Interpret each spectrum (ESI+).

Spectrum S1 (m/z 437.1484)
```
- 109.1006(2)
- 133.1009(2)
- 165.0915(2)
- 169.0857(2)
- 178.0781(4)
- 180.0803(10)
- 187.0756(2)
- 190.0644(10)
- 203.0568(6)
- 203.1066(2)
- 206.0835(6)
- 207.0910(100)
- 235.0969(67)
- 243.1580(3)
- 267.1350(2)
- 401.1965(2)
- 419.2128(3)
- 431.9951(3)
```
Tentative: Losartan carboxylic acid (C22H21ClN6O2, [M+H]+), Clc1nc(CCCC)n(Cc2ccc(-c3ccccc3-c3nn[nH]n3)cc2)c1C(=O)O, or a close isomer. Compound class: Benzenoids / Benzene and substituted derivatives. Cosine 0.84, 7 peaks. Elutes at 7.5 min.
Peak formulas, by exact mass: 180.0803 C13H10N+; 190.0644 C14H8N+; 203.0568 C8H12ClN2O2+; 207.0910 C14H11N2+; 235.0969 C14H11N4+

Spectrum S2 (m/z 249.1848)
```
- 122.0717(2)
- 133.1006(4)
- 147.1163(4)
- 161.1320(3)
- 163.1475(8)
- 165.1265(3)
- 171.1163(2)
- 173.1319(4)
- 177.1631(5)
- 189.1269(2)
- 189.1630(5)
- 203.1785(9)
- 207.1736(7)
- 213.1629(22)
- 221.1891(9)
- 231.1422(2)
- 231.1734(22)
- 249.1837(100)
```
C16H25O2+; most likely C16H24O2 as [M+H]+. No structure assigned. Elutes at 8.8 min.
Peak formulas, by exact mass: 133.1006 C10H13+; 147.1163 C11H15+; 161.1320 C12H17+ (loss of C4H8O2); 163.1475 C12H19+ (loss of C4H6O2); 165.1265 C11H17O+ (loss of C5H8O); 171.1163 C13H15+ (loss of C3H10O2); 173.1319 C13H17+ (loss of C3H8O2); 177.1631 C13H21+ (loss of C3H4O2); 189.1269 C13H17O+ (loss of C3H8O); 189.1630 C14H21+ (loss of C2H4O2); 203.1785 C15H23+ (loss of CH2O2); 207.1736 C14H23O+ (loss of C2H2O); 213.1629 C16H21+ (loss of 2 H2O); 221.1891 C15H25O+ (loss of CO); 231.1734 C16H23O+ (loss of H2O); 249.1837 C16H25O2+ (precursor)

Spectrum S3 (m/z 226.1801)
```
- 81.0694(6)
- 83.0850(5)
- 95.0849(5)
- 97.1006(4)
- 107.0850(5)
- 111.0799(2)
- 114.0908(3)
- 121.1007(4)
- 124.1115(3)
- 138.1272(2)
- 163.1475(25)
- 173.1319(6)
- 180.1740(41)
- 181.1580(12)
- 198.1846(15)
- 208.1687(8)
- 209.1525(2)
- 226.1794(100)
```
Ion formula C13H24NO2+; adduct and structure open. Elutes at 8.0 min.
Peak formulas, by exact mass: 81.0694 C6H9+; 83.0850 C6H11+; 95.0849 C7H11+; 97.1006 C7H13+; 107.0850 C8H11+; 111.0799 C7H11O+; 114.0908 C6H12NO+; 121.1007 C9H13+; 124.1115 C8H14N+; 138.1272 C9H16N+ (loss of C4H8O2); 163.1475 C12H19+ (loss of CH5NO2); 173.1319 C13H17+ (loss of 2 H2O + NH3); 180.1740 C12H22N+ (loss of CH2O2); 181.1580 C12H21O+ (loss of CH3NO); 198.1846 C12H24NO+ (loss of CO); 208.1687 C13H22NO+ (loss of H2O); 209.1525 C13H21O2+ (loss of NH3); 226.1794 C13H24NO2+ (precursor)

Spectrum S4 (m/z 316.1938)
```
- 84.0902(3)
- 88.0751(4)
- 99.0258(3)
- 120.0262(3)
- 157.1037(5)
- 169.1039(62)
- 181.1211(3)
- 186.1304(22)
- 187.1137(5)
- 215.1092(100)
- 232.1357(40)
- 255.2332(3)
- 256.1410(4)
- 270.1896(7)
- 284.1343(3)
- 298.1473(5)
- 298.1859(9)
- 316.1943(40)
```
C16H30NO3S+; most likely C16H29NO3S as [M+H]+. No structure assigned. Elutes at 8.9 min.
Peak formulas, by exact mass: 88.0751 C4H10NO+; 157.1037 C9H17S+; 169.1039 C10H17S+; 186.1304 C10H20NS+; 187.1137 C10H19OS+; 215.1092 C11H19O2S+; 232.1357 C11H22NO2S+ (loss of C5H8O); 316.1943 C16H30NO3S+ (precursor)

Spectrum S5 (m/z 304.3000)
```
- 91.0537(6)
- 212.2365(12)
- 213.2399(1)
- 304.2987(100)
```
Benzododecinium, CCCCCCCCCCCC[N+](C)(C)Cc1ccccc1 or a close isomer (C21H38N, [M]+). Elutes at 8.8 min.
Candidates for C21H38N [M]+, with the chance of each: Benzododecinium, CCCCCCCCCCCC[N+](C)(C)Cc1ccccc1 96%; none of these 4%
Peak formulas, by exact mass: 91.0537 C7H7+; 212.2365 C14H30N+ (loss of C7H8); 304.2987 C21H38N+ (precursor)

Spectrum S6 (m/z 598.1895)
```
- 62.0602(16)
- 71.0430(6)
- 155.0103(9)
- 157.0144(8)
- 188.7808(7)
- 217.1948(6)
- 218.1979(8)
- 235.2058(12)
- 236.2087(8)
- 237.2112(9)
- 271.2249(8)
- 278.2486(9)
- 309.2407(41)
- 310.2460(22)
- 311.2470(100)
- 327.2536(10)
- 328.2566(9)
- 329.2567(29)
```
No confident match or formula. Elutes at 8.0 min.

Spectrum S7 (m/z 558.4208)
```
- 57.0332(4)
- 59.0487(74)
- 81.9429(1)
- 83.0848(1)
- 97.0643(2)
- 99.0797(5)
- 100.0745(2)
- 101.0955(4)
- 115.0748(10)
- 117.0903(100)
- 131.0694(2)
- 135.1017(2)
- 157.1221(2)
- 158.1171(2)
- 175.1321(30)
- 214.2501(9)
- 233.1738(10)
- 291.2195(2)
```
PPG (9), CC(O)COC(C)COC(C)COC(C)COC(C)COC(C)COC(C)COC(C)COC(C)CO; C27H56O10, [M+NH4]+. No standard was run. Elutes at 7.8 min.
Candidates for C27H56O10 [M+NH4]+, with the chance of each: PPG (9), CC(O)COC(C)COC(C)COC(C)COC(C)COC(C)COC(C)COC(C)COC(C)CO 94%; none of these 6%
Peak formulas, by exact mass: 57.0332 C3H5O+; 59.0487 C3H7O+; 99.0797 C6H11O+; 115.0748 C6H11O2+; 117.0903 C6H13O2+; 175.1321 C9H19O3+; 233.1738 C12H25O4+

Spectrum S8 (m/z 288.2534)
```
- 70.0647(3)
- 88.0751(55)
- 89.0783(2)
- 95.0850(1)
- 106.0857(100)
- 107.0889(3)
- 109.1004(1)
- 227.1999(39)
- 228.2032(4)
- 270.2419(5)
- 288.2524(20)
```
Neutral formula C16H33NO3 ([M+H]+); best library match Lauryl diethanolamide, SMILES CCCCCCCCCCCC(=O)N(CCO)CCO. Chain isomers are possible. (Lipids and lipid-like molecules > Fatty Acyls). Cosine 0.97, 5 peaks. Elutes at 8.6 min.
Peak formulas, by exact mass: 70.0647 C4H8N+; 88.0751 C4H10NO+; 106.0857 C4H12NO2+; 227.1999 C14H27O2+ (loss of C2H7NO); 270.2419 C16H32NO2+ (loss of H2O); 288.2524 C16H34NO3+ (precursor)

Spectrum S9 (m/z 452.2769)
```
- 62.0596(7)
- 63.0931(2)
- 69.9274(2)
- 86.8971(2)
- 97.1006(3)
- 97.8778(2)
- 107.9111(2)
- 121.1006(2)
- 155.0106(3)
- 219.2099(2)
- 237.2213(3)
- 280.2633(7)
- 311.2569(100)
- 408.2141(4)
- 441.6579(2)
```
Lipid: LPE 16:1 (C21H42NO7P, [M+H]+). Elutes at 8.8 min.
Peak formulas, by exact mass: 62.0596 C2H8NO+; 311.2569 C19H35O3+; 408.2141 C18H35NO7P+ (loss of C3H8)

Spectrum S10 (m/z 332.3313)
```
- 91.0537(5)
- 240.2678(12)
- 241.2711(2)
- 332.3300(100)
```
Benzyl-dimethyl-tetradecylammonium, CCCCCCCCCCCCCC[N+](C)(C)Cc1ccccc1 or a close isomer (C23H42N, [M]+). Likely class: Benzene and substituted derivatives. Elutes at 9.3 min.
Candidates for C23H42N [M]+, with the chance of each: Benzyl-dimethyl-tetradecylammonium, CCCCCCCCCCCCCC[N+](C)(C)Cc1ccccc1 97%; none of these 3%
Peak formulas, by exact mass: 91.0537 C7H7+; 240.2678 C16H34N+ (loss of C7H8); 332.3300 C23H42N+ (precursor)

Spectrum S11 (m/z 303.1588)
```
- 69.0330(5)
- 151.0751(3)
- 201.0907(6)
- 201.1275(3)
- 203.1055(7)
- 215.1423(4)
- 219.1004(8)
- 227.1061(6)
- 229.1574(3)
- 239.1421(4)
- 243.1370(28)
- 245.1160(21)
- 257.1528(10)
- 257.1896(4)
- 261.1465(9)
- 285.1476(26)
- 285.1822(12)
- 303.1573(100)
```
Ion formula C18H23O4+; adduct and structure open. Elutes at 7.7 min.
Peak formulas, by exact mass: 69.0330 C4H5O+; 151.0751 C9H11O2+; 201.0907 C13H13O2+; 203.1055 C13H15O2+; 215.1423 C15H19O+ (loss of C3H4O3); 219.1004 C13H15O3+ (loss of C5H8O); 227.1061 C15H15O2+ (loss of C3H8O2); 229.1574 C16H21O+ (loss of C2H2O3); 239.1421 C17H19O+ (loss of CH2O2 + H2O); 243.1370 C16H19O2+ (loss of C2H4O2); 245.1160 C15H17O3+ (loss of C3H6O); 257.1528 C17H21O2+ (loss of CH2O2); 261.1465 C16H21O3+ (loss of C2H2O); 285.1476 C18H21O3+ (loss of H2O); 303.1573 C18H23O4+ (precursor)

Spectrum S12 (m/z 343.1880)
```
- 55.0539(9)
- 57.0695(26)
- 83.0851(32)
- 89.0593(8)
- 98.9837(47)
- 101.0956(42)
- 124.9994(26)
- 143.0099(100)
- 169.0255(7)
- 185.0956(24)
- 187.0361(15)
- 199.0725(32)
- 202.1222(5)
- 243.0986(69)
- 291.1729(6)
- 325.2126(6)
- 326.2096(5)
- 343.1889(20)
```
C14H32O7P+; most likely C14H31O7P as [M+H]+. No structure assigned. Likely class: Organic phosphoric acids and derivatives. Elutes at 7.3 min.
Candidates for C14H31O7P [M+H]+, with the chance of each: bis(2-butoxyethyl) 2-hydroxyethyl phosphate, CCCCOCCOP(=O)(OCCO)OCCOCCCC 30%; CCCCOCCOCCOP(=O)(O)OCCOCCCC (in silico) 11%; none of these 59%
Peak formulas, by exact mass: 55.0539 C4H7+; 57.0695 C4H9+; 83.0851 C6H11+; 89.0593 C4H9O2+; 98.9837 H4O4P+; 101.0956 C6H13O+; 124.9994 C2H6O4P+; 143.0099 C2H8O5P+; 169.0255 C4H10O5P+; 185.0956 C13H13O+; 187.0361 C4H12O6P+; 199.0725 C6H16O5P+; 243.0986 C8H20O6P+; 343.1889 C14H32O7P+ (precursor)

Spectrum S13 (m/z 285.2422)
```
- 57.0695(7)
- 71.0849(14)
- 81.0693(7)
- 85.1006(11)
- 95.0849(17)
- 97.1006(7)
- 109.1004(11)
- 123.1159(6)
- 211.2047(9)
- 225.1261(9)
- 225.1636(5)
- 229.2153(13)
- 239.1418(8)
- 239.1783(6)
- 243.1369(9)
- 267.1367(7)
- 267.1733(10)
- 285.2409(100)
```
Ion formula C17H33O3+; adduct and structure open. Elutes at 8.5 min.
Peak formulas, by exact mass: 57.0695 C4H9+; 71.0849 C5H11+; 81.0693 C6H9+; 85.1006 C6H13+; 95.0849 C7H11+; 97.1006 C7H13+; 109.1004 C8H13+; 123.1159 C9H15+; 211.2047 C14H27O+ (loss of C3H6O2); 229.2153 C14H29O2+ (loss of C3H4O); 285.2409 C17H33O3+ (precursor)

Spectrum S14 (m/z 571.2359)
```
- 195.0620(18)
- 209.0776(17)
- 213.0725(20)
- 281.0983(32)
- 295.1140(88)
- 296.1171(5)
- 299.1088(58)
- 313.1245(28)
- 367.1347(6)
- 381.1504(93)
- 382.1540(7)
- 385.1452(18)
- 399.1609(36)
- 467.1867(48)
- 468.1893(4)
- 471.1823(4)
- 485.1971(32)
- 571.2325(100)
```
C25H40NaO13+; most likely C25H40O13 as [M+Na]+. No structure assigned. Likely class: Carboxylic acids and derivatives. Elutes at 7.5 min.
Candidates for C25H40O13 [M+Na]+, with the chance of each: COC(=O)CC(C)OC(=O)CC(C)OC(=O)CC(C)OC(=O)CC(C)OC(=O)CC(C)OC(=O)CC(C)O (in silico) 18%; CCC(O)C(=O)OC(CC)C(=O)OC(CC)C(=O)OC(CC)C(=O)OC(CC)C(=O)OC(CC)C(=O)OC 4%; none of these 78%
Peak formulas, by exact mass: 195.0620 C8H12NaO4+; 209.0776 C9H14NaO4+; 213.0725 C8H14NaO5+; 281.0983 C12H18NaO6+; 295.1140 C13H20NaO6+; 299.1088 C12H20NaO7+; 313.1245 C13H22NaO7+; 367.1347 C16H24NaO8+; 381.1504 C17H26NaO8+; 385.1452 C16H26NaO9+; 399.1609 C17H28NaO9+; 467.1867 C21H32NaO10+; 485.1971 C21H34NaO11+ (loss of C4H6O2); 571.2325 C25H40NaO13+ (precursor)

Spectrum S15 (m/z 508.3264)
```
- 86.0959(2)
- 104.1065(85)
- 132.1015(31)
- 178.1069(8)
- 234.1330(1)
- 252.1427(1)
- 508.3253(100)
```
Ion formula C28H46NO7+; adduct and structure open. Elutes at 8.2 min.
Peak formulas, by exact mass: 104.1065 C5H14NO+; 132.1015 C6H14NO2+; 178.1069 C7H16NO4+; 508.3253 C28H46NO7+ (precursor)

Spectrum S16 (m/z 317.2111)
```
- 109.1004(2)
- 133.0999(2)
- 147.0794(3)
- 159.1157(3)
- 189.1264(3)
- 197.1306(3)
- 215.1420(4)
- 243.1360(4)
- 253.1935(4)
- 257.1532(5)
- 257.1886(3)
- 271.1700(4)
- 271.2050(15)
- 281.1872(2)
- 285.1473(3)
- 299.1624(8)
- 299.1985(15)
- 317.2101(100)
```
C20H29O3+; most likely C20H28O3 as [M+H]+. No structure assigned. Likely class: Prenol lipids. Elutes at 9.0 min.
Candidates for C20H28O3 [M+H]+, with the chance of each: 7-oxo-13-epi-pimara-8,15-dien-18-oic acid, C=CC1(C)CCC2=C(C1)C(=O)CC1C(C)(C(=O)O)CCCC21C 6%; C=CC1(C)CCC2=C(CCC3C(C)(C(=O)O)CCCC23C)C1=O 6%; C=CC1(C)CC2CCC3C(C)(C(=O)O)CCCC3(C)C2=CC1=O 3%; none of these 85%
Peak formulas, by exact mass: 109.1004 C8H13+; 133.0999 C10H13+; 147.0794 C10H11O+; 159.1157 C12H15+; 189.1264 C13H17O+; 197.1306 C15H17+; 215.1420 C15H19O+; 243.1360 C16H19O2+ (loss of C4H10O); 253.1935 C19H25+ (loss of CH2O2 + H2O); 257.1532 C17H21O2+ (loss of C3H8O); 257.1886 C18H25O+ (loss of C2H4O2); 271.2050 C19H27O+ (loss of CH2O2); 299.1985 C20H27O2+ (loss of H2O); 317.2101 C20H29O3+ (precursor)

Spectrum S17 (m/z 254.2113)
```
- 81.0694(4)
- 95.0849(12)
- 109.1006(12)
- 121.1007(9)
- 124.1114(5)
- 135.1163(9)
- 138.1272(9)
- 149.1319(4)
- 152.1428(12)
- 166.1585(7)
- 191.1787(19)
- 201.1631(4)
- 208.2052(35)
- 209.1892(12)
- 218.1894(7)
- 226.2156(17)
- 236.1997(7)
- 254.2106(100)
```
Ion formula C15H28NO2+; adduct and structure open. Elutes at 7.7 min.
Peak formulas, by exact mass: 81.0694 C6H9+; 95.0849 C7H11+; 109.1006 C8H13+; 121.1007 C9H13+; 124.1114 C8H14N+; 135.1163 C10H15+; 138.1272 C9H16N+; 149.1319 C11H17+; 152.1428 C10H18N+; 166.1585 C11H20N+ (loss of C4H8O2); 191.1787 C14H23+ (loss of CH5NO2); 201.1631 C15H21+ (loss of 2 H2O + NH3); 208.2052 C14H26N+ (loss of CH2O2); 209.1892 C14H25O+ (loss of CH3NO); 218.1894 C15H24N+ (loss of 2 H2O); 226.2156 C14H28NO+ (loss of CO); 236.1997 C15H26NO+ (loss of H2O); 254.2106 C15H28NO2+ (precursor)

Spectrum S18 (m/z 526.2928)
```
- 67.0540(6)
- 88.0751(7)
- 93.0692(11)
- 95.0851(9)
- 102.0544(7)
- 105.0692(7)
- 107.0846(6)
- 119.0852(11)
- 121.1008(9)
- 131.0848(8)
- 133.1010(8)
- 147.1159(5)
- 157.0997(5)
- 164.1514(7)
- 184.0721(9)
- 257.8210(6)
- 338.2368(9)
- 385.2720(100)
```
Ion formula C27H45NO7P+; adduct and structure open. Likely class: Glycerophospholipids. Elutes at 8.9 min.
Peak formulas, by exact mass: 67.0540 C5H7+; 88.0751 C4H10NO+; 93.0692 C7H9+; 95.0851 C7H11+; 102.0544 C4H8NO2+; 105.0692 C8H9+; 107.0846 C8H11+; 119.0852 C9H11+; 121.1008 C9H13+; 131.0848 C10H11+; 133.1010 C10H13+; 147.1159 C11H15+; 157.0997 C12H13+; 184.0721 C5H15NO4P+; 385.2720 C25H37O3+

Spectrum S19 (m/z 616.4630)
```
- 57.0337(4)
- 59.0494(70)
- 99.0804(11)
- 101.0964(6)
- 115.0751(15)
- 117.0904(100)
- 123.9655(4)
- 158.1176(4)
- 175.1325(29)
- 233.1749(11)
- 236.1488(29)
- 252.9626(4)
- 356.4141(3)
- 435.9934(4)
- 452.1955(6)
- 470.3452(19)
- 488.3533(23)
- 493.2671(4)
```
Ion formula C30H66NO11+; adduct and structure open. Likely class: Organooxygen compounds. Elutes at 8.3 min.
Peak formulas, by exact mass: 59.0494 C3H7O+; 99.0804 C6H11O+; 101.0964 C6H13O+; 115.0751 C6H11O2+; 117.0904 C6H13O2+; 175.1325 C9H19O3+; 236.1488 C10H22NO5+

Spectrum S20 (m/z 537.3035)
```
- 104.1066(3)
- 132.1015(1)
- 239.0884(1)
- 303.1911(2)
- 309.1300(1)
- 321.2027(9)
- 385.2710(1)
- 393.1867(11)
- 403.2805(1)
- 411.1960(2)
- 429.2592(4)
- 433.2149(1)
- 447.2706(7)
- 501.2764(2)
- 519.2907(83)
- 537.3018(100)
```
C27H46NaO9+; most likely C27H46O9 as [M+Na]+. No structure assigned. Elutes at 8.6 min.
Peak formulas, by exact mass: 321.2027 C17H30NaO4+; 393.1867 C19H30NaO7+; 429.2592 C24H38NaO5+; 519.2907 C27H44NaO8+ (loss of H2O); 537.3018 C27H46NaO9+ (precursor)

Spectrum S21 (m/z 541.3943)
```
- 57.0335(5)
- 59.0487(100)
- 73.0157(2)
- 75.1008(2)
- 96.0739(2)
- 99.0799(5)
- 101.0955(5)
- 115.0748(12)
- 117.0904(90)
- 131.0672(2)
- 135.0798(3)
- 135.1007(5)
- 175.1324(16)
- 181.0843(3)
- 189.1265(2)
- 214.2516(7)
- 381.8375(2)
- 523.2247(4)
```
Putatively PPG (9) (C27H56O10, [M+H]+): CC(O)COC(C)COC(C)COC(C)COC(C)COC(C)COC(C)COC(C)COC(C)CO Stereochemistry is not determined. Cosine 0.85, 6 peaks. Elutes at 7.8 min.
Peak formulas, by exact mass: 57.0335 C3H5O+; 59.0487 C3H7O+; 99.0799 C6H11O+; 101.0955 C6H13O+; 115.0748 C6H11O2+; 117.0904 C6H13O2+; 175.1324 C9H19O3+

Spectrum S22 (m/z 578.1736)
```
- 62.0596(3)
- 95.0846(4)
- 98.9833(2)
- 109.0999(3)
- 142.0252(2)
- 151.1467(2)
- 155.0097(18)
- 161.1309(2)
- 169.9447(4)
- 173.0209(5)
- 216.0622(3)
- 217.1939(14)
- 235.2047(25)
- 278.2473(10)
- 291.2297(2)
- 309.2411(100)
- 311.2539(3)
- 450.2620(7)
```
Not annotated. Elutes at 8.0 min.

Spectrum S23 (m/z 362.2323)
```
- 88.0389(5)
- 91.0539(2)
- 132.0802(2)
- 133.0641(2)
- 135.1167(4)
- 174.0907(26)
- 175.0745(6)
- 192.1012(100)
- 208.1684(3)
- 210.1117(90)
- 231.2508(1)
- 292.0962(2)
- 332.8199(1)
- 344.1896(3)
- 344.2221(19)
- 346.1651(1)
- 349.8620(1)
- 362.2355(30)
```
C21H32NO4+; most likely C21H31NO4 as [M+H]+. No structure assigned. Elutes at 8.1 min.
Peak formulas, by exact mass: 88.0389 C3H6NO2+; 174.0907 C11H12NO+; 175.0745 C11H11O2+; 192.1012 C11H14NO2+; 210.1117 C11H16NO3+

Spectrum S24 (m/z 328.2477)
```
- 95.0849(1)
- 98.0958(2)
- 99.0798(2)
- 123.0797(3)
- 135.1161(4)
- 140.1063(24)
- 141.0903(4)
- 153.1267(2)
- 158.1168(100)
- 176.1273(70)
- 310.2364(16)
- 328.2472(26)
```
Level 3: C18H33NO4 | [M+H]+ | CC(C)CC1NC(=O)CCCCCCCC(C)OC(=O)CC1O or isomer. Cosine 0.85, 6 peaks. Elutes at 7.9 min.
Peak formulas, by exact mass: 123.0797 C8H11O+; 135.1161 C10H15+; 140.1063 C8H14NO+; 158.1168 C8H16NO2+; 176.1273 C8H18NO3+; 310.2364 C18H32NO3+ (loss of H2O); 328.2472 C18H34NO4+ (precursor)

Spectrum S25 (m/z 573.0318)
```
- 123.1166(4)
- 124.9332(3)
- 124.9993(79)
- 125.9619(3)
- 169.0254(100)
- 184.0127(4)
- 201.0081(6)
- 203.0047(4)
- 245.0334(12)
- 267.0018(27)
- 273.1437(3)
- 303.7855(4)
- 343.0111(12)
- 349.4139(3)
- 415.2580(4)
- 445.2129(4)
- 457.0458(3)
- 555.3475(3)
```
Not annotated. Elutes at 8.5 min.

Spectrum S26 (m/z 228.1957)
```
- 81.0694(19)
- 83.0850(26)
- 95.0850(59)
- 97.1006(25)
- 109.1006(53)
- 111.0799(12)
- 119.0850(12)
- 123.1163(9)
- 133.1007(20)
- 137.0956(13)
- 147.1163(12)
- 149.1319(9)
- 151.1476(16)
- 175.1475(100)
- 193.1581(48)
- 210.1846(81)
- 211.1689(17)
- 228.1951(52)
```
Ion formula C13H26NO2+; adduct and structure open. Likely class: Fatty Acyls. Elutes at 8.2 min.
Peak formulas, by exact mass: 81.0694 C6H9+; 83.0850 C6H11+; 95.0850 C7H11+; 97.1006 C7H13+; 109.1006 C8H13+; 111.0799 C7H11O+; 119.0850 C9H11+; 123.1163 C9H15+; 133.1007 C10H13+ (loss of C3H13NO2); 147.1163 C11H15+ (loss of C2H11NO2); 149.1319 C11H17+ (loss of C2H9NO2); 151.1476 C11H19+ (loss of C2H7NO2); 175.1475 C13H19+ (loss of 2 H2O + NH3); 193.1581 C13H21O+ (loss of H2O + NH3); 210.1846 C13H24NO+ (loss of H2O); 211.1689 C13H23O2+ (loss of NH3); 228.1951 C13H26NO2+ (precursor)

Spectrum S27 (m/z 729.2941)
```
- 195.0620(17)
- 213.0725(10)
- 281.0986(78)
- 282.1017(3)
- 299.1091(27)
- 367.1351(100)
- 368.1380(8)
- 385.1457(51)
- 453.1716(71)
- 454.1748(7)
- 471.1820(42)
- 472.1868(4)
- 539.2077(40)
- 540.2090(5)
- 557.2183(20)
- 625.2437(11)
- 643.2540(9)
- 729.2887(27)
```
C32H50NaO17+; most likely C32H50O17 as [M+Na]+. No structure assigned. Likely class: Carboxylic acids and derivatives. Elutes at 8.2 min.
Candidates for C32H50O17 [M+Na]+, with the chance of each: CC(O)CC(=O)OC(C)CC(=O)OC(C)CC(=O)OC(C)CC(=O)OC(C)CC(=O)OC(C)CC(=O)OC(C)CC(=O)OC(C)CC(=O)O (in silico) 23%; none of these 77%
Peak formulas, by exact mass: 195.0620 C8H12NaO4+; 213.0725 C8H14NaO5+; 281.0986 C12H18NaO6+; 299.1091 C12H20NaO7+; 367.1351 C16H24NaO8+; 385.1457 C16H26NaO9+; 453.1716 C20H30NaO10+; 471.1820 C20H32NaO11+; 539.2077 C24H36NaO12+; 625.2437 C28H42NaO14+; 643.2540 C28H44NaO15+ (loss of C4H6O2); 729.2887 C32H50NaO17+ (precursor)

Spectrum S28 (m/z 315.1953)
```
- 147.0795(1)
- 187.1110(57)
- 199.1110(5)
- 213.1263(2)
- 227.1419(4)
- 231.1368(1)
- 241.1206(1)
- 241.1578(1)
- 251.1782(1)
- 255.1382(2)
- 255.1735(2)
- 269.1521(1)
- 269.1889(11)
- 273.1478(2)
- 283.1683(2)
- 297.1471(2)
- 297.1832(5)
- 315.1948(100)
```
Formula C20H26O3, ion [M+H]+. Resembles 1,4a-dimethyl-9-oxo-7-propan-2-yl-3,4,10,10a-tetrahydro-2H-phenanthrene-1-carboxylic acid (c1(C(C)C)ccc2c(c1)C(=O)CC1C(C)(C(=O)O)CCCC21C) but not peak for peak; possibly an isomer. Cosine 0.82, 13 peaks. Elutes at 9.1 min.
Peak formulas, by exact mass: 147.0795 C10H11O+; 187.1110 C13H15O+; 199.1110 C14H15O+; 213.1263 C15H17O+; 227.1419 C16H19O+ (loss of C4H8O2); 251.1782 C19H23+ (loss of CH2O2 + H2O); 269.1889 C19H25O+ (loss of CH2O2); 273.1478 C17H21O3+ (loss of C3H6); 315.1948 C20H27O3+ (precursor)

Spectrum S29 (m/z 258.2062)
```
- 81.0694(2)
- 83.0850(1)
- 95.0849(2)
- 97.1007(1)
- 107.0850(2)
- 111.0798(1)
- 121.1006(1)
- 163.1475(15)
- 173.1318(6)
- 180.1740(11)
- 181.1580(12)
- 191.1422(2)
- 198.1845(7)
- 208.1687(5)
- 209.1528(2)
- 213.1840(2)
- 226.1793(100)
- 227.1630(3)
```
C14H28NO3+; most likely C14H27NO3 as [M+H]+. No structure assigned. Likely class: Fatty Acyls. Elutes at 8.0 min.
Candidates for C14H27NO3 [M+H]+, with the chance of each: COC(=O)CCCCCCCCCCCC(N)=O (in silico) 9%; 14-amino-14-oxotetradecanoic acid, NC(=O)CCCCCCCCCCCCC(=O)O (in silico) 3%; none of these 88%
Peak formulas, by exact mass: 163.1475 C12H19+ (loss of C2H9NO3); 173.1318 C13H17+ (loss of CH11NO3); 180.1740 C12H22N+ (loss of C2H6O3); 181.1580 C12H21O+ (loss of C2H7NO2); 198.1845 C12H24NO+ (loss of C2H4O2); 208.1687 C13H22NO+ (loss of CH6O2); 226.1793 C13H24NO2+ (loss of CH4O)

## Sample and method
Source given for the study: environmental samples
Instrument: LTQ Orbitrap Elite
Material: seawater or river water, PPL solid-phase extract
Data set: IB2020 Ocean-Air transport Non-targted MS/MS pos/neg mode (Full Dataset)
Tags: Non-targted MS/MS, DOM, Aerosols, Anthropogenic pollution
